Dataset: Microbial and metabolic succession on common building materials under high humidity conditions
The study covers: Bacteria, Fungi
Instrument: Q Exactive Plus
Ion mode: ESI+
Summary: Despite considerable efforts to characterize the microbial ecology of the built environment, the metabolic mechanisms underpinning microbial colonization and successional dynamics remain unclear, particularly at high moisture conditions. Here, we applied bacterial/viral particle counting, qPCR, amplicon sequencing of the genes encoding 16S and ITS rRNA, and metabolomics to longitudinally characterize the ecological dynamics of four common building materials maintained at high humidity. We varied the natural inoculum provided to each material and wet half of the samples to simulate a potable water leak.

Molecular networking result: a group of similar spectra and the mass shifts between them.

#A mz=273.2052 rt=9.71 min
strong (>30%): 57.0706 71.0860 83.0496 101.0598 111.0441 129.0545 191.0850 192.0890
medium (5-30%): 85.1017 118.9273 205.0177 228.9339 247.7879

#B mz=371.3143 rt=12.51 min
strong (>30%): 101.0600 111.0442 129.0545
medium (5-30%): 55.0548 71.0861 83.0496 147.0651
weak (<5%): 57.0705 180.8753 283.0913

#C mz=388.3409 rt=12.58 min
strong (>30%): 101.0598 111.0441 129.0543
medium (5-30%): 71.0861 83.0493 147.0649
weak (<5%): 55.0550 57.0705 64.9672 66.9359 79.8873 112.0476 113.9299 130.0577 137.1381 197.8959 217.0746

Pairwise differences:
C - B: 17.0266 (+H3N)
B - A: 98.1091 (+C7H14)

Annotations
B: Di(2-ethylhexyl) adipate, C22H42O4, [M+H]+, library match (level 2). SMILES CCCCC(CC)COC(=O)CCCCC(=O)OCC(CC)CCCC. Belongs to Fatty Acyls.
C: Composition C22H46NO4+; not identified further. Likely class: Fatty Acyls.
A: Ion C15H29O4+, likely [M+H]+ of C15H28O4; structure open. Likely class: Fatty Acyls.
